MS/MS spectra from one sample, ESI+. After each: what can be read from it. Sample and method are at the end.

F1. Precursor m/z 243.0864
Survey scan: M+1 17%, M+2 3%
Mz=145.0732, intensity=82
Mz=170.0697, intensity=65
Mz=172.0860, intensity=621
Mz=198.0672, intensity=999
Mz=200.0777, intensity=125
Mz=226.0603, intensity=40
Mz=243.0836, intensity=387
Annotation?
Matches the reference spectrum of lumichrome. Formula C12H10N4O2, ion [M+H]+, structure Cc1cc2nc3[nH]c(=O)[nH]c(=O)c3nc2cc1C. It comes off at 60 s.
Peak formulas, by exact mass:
- 170.0697 = C10H8N3+ (loss of C2H3NO2)
- 172.0860 = C10H10N3+ (loss of C2HNO2)
- 198.0672 = C11H8N3O+ (loss of CH3NO)
- 226.0603 = C12H8N3O2+ (loss of NH3)

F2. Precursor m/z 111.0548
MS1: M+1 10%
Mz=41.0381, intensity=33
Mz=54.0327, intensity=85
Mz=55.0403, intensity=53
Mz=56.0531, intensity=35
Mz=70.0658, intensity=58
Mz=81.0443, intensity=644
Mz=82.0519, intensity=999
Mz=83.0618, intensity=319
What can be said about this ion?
C5H7N2O+; most likely C5H6N2O as [M+H]+. No structure assigned. (p = 0.98). It comes off at 63 s.
Peak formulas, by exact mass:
- 54.0327 = C3H4N+ (loss of C2H3NO)
- 81.0443 = C4H5N2+ (loss of CH2O)
Candidates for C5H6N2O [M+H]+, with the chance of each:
- Imidazole-4-acetaldehyde, O=CCc1c[nH]cn1, p=52%
- none of these, p=48%

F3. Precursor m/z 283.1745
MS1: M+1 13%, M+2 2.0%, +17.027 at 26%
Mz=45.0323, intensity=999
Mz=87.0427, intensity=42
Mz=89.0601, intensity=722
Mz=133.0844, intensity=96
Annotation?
[M+H]+ of C12H26O7: Hexaethylene glycol, OCCOCCOCCOCCOCCOCCO. (p = 0.95). It comes off at 66 s.
Peak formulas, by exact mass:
- 45.0323 = C2H5O+
- 87.0427 = C4H7O2+
- 89.0601 = C4H9O2+ (piece *CCOCCO)
- 133.0844 = C6H13O3+ (piece *CCOCCOCCO)
Candidates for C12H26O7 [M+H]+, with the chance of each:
- Hexaethylene glycol, OCCOCCOCCOCCOCCOCCO, p=95%
- none of these, p=5%

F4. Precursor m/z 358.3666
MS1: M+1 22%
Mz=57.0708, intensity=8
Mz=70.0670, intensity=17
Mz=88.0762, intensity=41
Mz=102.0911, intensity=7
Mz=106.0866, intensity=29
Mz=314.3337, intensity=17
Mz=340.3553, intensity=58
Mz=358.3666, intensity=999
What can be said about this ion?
The ion is C22H48NO2+. (p = 1.00). It comes off at 66 s.
Peak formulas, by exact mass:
- 57.0708 = C4H9+
- 340.3553 = C22H46NO+ (loss of H2O)
- 358.3666 = C22H48NO2+ precursor

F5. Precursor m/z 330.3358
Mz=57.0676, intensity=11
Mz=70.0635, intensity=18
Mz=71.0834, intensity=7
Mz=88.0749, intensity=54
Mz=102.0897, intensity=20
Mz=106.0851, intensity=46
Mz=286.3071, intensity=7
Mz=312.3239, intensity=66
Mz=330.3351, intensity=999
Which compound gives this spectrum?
The ion is C20H44NO2+. (p = 1.00). It comes off at 68 s.
Peak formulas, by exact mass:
- 312.3239 = C20H42NO+ (loss of H2O)
- 330.3351 = C20H44NO2+ precursor

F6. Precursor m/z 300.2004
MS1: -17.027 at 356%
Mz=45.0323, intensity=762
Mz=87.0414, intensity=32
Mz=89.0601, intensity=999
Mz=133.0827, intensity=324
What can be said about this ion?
[M+NH4]+ of C12H26O7: Hexaethylene glycol, OCCOCCOCCOCCOCCOCCO. (p = 0.91). It comes off at 69 s.
Peak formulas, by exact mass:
- 45.0323 = C2H5O+
- 89.0601 = C4H9O2+ (piece *CCOCCO)
Candidates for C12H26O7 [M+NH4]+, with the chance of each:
- Hexaethylene glycol, OCCOCCOCCOCCOCCOCCO, p=91%
- none of these, p=9%

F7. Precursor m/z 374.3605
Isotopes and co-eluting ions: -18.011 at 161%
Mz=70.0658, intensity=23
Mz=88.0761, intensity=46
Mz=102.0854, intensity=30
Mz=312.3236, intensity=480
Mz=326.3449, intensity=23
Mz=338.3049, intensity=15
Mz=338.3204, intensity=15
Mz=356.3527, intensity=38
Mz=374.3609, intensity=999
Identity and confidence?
C22H48NO3+; most likely C22H47NO3 as [M+H]+. No structure assigned. (p = 0.93). It comes off at 72 s.
Peak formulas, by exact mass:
- 70.0658 = C4H8N+
- 88.0761 = C4H10NO+
- 312.3236 = C20H42NO+ (loss of C2H6O2)
- 356.3527 = C22H46NO2+ (loss of H2O)
- 374.3609 = C22H48NO3+ precursor
Candidates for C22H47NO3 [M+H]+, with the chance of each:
- 2-[hexadecyl-[2-(2-hydroxyethoxy)ethyl]amino]ethanol, CCCCCCCCCCCCCCCCN(CCO)CCOCCO, p=29%
- none of these, p=71%

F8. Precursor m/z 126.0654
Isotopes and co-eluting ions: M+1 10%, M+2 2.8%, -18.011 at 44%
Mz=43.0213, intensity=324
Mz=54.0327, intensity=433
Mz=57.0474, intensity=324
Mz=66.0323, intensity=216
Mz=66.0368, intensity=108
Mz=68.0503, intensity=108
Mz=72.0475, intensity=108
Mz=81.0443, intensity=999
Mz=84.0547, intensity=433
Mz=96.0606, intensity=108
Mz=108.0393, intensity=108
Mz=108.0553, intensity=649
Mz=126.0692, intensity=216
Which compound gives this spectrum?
C5H8N3O+; most likely C5H7N3O as [M+H]+. No structure assigned. (p = 0.90). It comes off at 85 s.
Peak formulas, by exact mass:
- 54.0327 = C3H4N+ (loss of C2H4N2O)
- 68.0503 = C4H6N+ (loss of CH2N2O)
- 81.0443 = C4H5N2+ (loss of CH3NO)
- 84.0547 = C3H6N3+ (loss of C2H2O)
- 108.0553 = C5H6N3+ (loss of H2O)
Candidates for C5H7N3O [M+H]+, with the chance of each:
- 5-methylcytosine, Cc1cnc(=O)[nH]c1N, p=33%
- none of these, p=67%

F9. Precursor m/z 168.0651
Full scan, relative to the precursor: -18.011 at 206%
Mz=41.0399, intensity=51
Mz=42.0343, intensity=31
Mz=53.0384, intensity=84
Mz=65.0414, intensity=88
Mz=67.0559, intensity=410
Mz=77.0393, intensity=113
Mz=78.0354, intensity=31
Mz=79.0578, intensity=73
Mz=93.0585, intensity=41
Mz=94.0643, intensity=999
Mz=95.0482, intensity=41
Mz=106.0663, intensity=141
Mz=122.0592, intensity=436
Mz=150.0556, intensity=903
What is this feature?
C8H10NO3+; most likely C8H9NO3 as [M+H]+. No structure assigned. (p = 1.00). It comes off at 86 s.
Peak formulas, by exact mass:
- 41.0399 = C3H5+
- 53.0384 = C4H5+
- 77.0393 = C6H5+ (loss of C2H5NO3)
- 94.0643 = C6H8N+ (loss of C2H2O3)
- 95.0482 = C6H7O+ (loss of C2H3NO2)
- 106.0663 = C7H8N+ (loss of CH2O3)
- 122.0592 = C7H8NO+ (loss of CH2O2)
- 150.0556 = C8H8NO2+ (loss of H2O)
Candidates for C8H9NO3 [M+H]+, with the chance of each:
- Pyridoxal, Cc1ncc(CO)c(C=O)c1O, p=28%
- 3-hydroxy-5-(hydroxymethyl)-4-methylpyridine-2-carbaldehyde, Cc1c(CO)cnc(C=O)c1O, p=9%
- 4,6-dimethyl-2-oxo-1H-pyridine-3-carboxylic acid, Cc1cc(C)c(C(=O)O)c(=O)[nH]1, p=4%
- none of these, p=59%

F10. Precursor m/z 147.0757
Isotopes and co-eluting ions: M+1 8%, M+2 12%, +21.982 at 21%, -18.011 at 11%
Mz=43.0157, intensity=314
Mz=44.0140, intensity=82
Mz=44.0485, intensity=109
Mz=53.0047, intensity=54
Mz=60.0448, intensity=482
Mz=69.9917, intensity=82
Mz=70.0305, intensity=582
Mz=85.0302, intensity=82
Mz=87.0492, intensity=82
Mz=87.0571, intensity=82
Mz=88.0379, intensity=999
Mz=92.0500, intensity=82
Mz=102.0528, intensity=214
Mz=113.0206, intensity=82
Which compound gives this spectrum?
C5H11N2O3+; most likely C5H10N2O3 as [M+H]+. No structure assigned. (p = 0.98). It comes off at 87 s.
Peak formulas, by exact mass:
- 44.0140 = CH2NO+
- 44.0485 = C2H6N+
- 60.0448 = C2H6NO+ (loss of C3H5NO2)
- 69.9917 = C2NO2+ (loss of C3H11NO)
- 88.0379 = C3H6NO2+ (loss of C2H5NO)

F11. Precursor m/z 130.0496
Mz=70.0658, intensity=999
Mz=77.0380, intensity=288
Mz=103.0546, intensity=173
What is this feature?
The ion is C5H8NO3+. This ion alone may not settle the call. (p = 0.93). It comes off at 88 s.

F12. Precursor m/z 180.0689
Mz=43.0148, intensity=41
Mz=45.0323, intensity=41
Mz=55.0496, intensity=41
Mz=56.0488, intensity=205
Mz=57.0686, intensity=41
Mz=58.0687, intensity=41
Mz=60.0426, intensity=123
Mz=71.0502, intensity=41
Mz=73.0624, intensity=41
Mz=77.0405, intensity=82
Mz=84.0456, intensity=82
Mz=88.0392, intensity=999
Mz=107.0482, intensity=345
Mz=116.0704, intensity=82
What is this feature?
C6H14NO3S+; most likely C6H13NO3S as [M+H]+. No structure assigned. Class: Carboxylic acids and derivatives. (p = 0.93). It comes off at 96 s.
Peak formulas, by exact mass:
- 45.0323 = C2H5O+
- 56.0488 = C3H6N+
- 57.0686 = C4H9+
- 71.0502 = C4H7O+
- 77.0405 = C3H9S+
- 84.0456 = C4H6NO+ (loss of C2H8O2S)
- 88.0392 = C3H6NO2+ (loss of C3H8OS)
- 116.0704 = C5H10NO2+ (loss of CH4OS)
Candidates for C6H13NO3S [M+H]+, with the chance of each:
- 2-(methylamino)-4-methylsulfinylbutanoic acid, CNC(CC[S+](C)[O-])C(=O)O, p=11%
- none of these, p=89%

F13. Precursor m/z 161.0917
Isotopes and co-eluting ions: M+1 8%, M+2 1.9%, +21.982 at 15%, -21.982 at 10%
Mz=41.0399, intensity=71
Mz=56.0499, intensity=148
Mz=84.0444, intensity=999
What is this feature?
C6H13N2O3+; most likely C6H12N2O3 as [M+H]+. No structure assigned. (p = 0.95). It comes off at 98 s.
Peak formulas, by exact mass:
- 41.0399 = C3H5+
- 56.0499 = C3H6N+
- 84.0444 = C4H6NO+ (loss of C2H7NO2)
Candidates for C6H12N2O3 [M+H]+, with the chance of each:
- Methyl 2,5-diamino-5-oxopentanoate, COC(=O)C(N)CCC(N)=O, p=12%
- none of these, p=88%

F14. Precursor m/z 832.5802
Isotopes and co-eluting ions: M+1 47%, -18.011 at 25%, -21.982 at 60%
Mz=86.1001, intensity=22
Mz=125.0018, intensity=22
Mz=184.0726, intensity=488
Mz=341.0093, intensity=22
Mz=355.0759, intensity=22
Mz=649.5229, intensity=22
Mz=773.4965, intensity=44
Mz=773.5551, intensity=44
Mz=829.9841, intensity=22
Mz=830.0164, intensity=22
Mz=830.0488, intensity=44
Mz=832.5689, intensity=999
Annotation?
[M+H]+ of PC 40:7, C48H82NO8P (rule-based lipid annotation). It comes off at 103 s.
Peak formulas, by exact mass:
- 184.0726 = C5H15NO4P+
- 649.5229 = C43H69O4+

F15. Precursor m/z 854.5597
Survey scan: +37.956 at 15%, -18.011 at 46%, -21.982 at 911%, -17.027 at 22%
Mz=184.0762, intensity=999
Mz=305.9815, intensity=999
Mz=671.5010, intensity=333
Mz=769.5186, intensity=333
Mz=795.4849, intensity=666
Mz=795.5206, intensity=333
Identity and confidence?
The ion is C48H82NNaO8P+. This ion alone may not settle the call. (p = 0.92). It comes off at 105 s.
Peak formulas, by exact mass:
- 184.0762 = C12H10NO+

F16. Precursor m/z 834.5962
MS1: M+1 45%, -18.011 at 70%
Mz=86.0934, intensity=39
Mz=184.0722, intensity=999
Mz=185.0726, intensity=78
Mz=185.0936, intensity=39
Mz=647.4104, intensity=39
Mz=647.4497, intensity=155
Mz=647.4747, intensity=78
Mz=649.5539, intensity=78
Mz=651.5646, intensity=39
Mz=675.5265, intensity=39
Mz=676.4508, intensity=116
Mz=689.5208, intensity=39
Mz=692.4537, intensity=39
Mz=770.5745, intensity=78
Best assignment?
[M+H]+ of PC 40:6, C48H84NO8P (rule-based lipid annotation). Sum composition; the individual chains are not resolved. It comes off at 112 s.
Peak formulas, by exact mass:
- 184.0722 = C5H15NO4P+
- 770.5745 = C43H81NO8P+ (loss of C5H4)

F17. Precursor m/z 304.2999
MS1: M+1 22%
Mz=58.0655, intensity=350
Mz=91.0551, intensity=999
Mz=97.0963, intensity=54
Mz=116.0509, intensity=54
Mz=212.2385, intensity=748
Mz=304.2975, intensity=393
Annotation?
[M]+ of C21H38N: Benzododecinium, CCCCCCCCCCCC[N+](C)(C)Cc1ccccc1, or an isomer much like it. (p = 0.95). It comes off at 116 s.
Peak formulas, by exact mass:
- 58.0655 = C3H8N+
- 91.0551 = C7H7+
- 212.2385 = C14H30N+ (loss of C7H8)
- 304.2975 = C21H38N+ precursor
Candidates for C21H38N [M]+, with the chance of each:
- Benzododecinium, CCCCCCCCCCCC[N+](C)(C)Cc1ccccc1, p=95%
- none of these, p=5%

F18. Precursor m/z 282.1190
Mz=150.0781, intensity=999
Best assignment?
The ion is C11H16N5O4+. (p = 0.94). It comes off at 129 s.
Peak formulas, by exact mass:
- 150.0781 = C6H8N5+

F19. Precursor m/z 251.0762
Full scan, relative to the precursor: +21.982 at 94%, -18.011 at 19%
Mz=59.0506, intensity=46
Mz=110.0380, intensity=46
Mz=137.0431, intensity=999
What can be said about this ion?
C10H11N4O4+; most likely C10H10N4O4 as [M+H]+. No structure assigned. (p = 0.98). It comes off at 129 s.
Candidates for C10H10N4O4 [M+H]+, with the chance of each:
- O=c1[nH]cnc2c1ncn2C1OC(CO)=CC1O, p=7%
- O=c1[nH]cnc2c1ncn2C1C=C(O)C(CO)O1 (in silico), p=4%
- none of these, p=89%

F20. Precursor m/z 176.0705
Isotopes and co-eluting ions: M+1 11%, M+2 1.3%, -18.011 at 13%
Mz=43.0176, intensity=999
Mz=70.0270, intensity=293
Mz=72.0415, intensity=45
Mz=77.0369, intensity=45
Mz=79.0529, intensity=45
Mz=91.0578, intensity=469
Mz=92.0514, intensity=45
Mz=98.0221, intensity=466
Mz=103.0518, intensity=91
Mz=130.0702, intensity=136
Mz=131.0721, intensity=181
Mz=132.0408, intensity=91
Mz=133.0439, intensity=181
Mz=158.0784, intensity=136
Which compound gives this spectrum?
The ion is C10H10NO2+. Possibly formed in the source. (p = 1.00). It comes off at 132 s.
Peak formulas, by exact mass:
- 43.0176 = C2H3O+
- 79.0529 = C6H7+ (loss of C4H3NO2)
- 98.0221 = C4H4NO2+ (loss of C6H6)

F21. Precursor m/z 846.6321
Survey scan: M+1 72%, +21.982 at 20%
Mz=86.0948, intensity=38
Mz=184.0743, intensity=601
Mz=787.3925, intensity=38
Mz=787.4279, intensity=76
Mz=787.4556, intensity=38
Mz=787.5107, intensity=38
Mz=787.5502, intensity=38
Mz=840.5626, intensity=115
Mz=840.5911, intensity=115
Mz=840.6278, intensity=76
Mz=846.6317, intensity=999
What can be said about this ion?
Level 3: PC O-42:7 | C50H88NO7P | [M+H]+. It comes off at 137 s.

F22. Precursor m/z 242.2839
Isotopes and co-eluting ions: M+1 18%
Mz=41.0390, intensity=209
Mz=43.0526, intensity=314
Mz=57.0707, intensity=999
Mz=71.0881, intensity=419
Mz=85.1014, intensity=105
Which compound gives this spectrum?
The ion is C16H36N+. Class: Organonitrogen compounds. (p = 1.00). It comes off at 139 s.
Peak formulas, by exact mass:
- 41.0390 = C3H5+
- 57.0707 = C4H9+
- 85.1014 = C6H13+

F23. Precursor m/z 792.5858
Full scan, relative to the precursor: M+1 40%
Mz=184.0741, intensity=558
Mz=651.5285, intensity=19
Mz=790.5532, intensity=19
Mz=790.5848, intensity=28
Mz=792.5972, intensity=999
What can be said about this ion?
Lipid: PC O-38:6 (C46H82NO7P, [M+H]+). Sum composition; the individual chains are not resolved. It comes off at 139 s.

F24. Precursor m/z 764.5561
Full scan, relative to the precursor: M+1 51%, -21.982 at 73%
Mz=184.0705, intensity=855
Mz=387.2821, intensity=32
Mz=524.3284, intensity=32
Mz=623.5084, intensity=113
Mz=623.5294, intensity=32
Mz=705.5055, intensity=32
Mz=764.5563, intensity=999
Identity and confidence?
The ion is C42H80NNaO7P+. This ion alone may not settle the call. (p = 0.97). It comes off at 139 s.

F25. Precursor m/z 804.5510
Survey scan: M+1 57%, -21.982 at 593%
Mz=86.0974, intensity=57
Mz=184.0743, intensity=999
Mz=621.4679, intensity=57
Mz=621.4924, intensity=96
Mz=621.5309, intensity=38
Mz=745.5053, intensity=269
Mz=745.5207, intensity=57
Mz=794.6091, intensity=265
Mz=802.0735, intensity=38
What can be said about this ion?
The ion is C46H79NO8P+. (p = 1.00). It comes off at 141 s.
Peak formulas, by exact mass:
- 86.0974 = C5H12N+
- 621.4924 = C41H65O4+
- 745.5207 = C44H74O7P+ (loss of C2H5NO)

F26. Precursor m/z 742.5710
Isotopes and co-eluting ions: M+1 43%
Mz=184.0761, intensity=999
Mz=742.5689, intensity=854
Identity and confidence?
C42H81NO7P+; most likely C42H80NO7P as [M+H]+. No structure assigned. (p = 0.92). It comes off at 142 s.
Peak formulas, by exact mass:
- 184.0761 = C12H10NO+
- 742.5689 = C42H81NO7P+ precursor

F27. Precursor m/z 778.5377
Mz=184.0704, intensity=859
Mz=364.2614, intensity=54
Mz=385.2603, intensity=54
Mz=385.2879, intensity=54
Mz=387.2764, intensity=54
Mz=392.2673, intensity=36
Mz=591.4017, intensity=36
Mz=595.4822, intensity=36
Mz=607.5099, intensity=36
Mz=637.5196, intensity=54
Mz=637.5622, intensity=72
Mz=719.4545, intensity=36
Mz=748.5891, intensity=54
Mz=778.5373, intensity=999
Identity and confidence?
The ion is C42H78NNaO8P+. Class: Glycerophospholipids. This ion alone may not settle the call. (p = 0.94). It comes off at 142 s.

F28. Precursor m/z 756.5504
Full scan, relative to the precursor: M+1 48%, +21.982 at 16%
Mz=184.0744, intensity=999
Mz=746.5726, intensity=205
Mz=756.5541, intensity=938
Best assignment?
Fragments are those of a phosphatidylcholine. Mass fits PC 34:3, C42H78NO8P, as [M+H]+. It comes off at 144 s.

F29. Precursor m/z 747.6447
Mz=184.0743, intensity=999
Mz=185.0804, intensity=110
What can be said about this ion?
C42H88N2O6P+; most likely C42H87N2O6P as [M+H]+. No structure assigned. Class: Sphingolipids. (p = 1.00). It comes off at 146 s.

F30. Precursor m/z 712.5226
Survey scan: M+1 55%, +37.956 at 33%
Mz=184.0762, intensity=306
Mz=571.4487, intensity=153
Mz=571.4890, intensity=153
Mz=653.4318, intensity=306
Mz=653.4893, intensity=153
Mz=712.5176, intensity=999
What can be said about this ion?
The ion is C38H76NNaO7P+. This ion alone may not settle the call. (p = 0.97). It comes off at 146 s.
Peak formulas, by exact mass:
- 184.0762 = C12H10NO+
- 712.5176 = C38H76NNaO7P+ precursor

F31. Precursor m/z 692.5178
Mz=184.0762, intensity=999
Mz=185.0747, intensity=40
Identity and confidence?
C37H75NO8P+; most likely C37H74NO8P as [M+H]+. No structure assigned. (p = 0.98). It comes off at 147 s.
Peak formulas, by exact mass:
- 184.0762 = C12H10NO+

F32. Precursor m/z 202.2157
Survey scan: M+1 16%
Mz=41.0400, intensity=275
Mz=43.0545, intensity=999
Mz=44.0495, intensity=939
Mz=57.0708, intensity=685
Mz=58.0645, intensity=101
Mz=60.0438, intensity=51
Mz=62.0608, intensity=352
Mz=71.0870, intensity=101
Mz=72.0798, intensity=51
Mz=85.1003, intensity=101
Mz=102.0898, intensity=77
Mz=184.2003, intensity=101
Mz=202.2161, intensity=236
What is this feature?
C12H28NO+; most likely C12H27NO as [M+H]+. No structure assigned. (p = 0.97). It comes off at 147 s.
Peak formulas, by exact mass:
- 41.0400 = C3H5+
- 43.0545 = C3H7+
- 44.0495 = C2H6N+
- 57.0708 = C4H9+
- 58.0645 = C3H8N+
- 60.0438 = C2H6NO+
- 62.0608 = C2H8NO+
- 72.0798 = C4H10N+
- 85.1003 = C6H13+
- 102.0898 = C5H12NO+
- 202.2161 = C12H28NO+ precursor

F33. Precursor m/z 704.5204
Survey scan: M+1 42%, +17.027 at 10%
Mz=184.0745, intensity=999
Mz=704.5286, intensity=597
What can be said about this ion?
[M+H]+ of PC 30:1, C38H74NO8P. (p = 0.98). It comes off at 148 s.

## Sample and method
Sample origin: Homo sapiens
Mass spectrometer: ABI Sciex 6600 TripleTOF
Study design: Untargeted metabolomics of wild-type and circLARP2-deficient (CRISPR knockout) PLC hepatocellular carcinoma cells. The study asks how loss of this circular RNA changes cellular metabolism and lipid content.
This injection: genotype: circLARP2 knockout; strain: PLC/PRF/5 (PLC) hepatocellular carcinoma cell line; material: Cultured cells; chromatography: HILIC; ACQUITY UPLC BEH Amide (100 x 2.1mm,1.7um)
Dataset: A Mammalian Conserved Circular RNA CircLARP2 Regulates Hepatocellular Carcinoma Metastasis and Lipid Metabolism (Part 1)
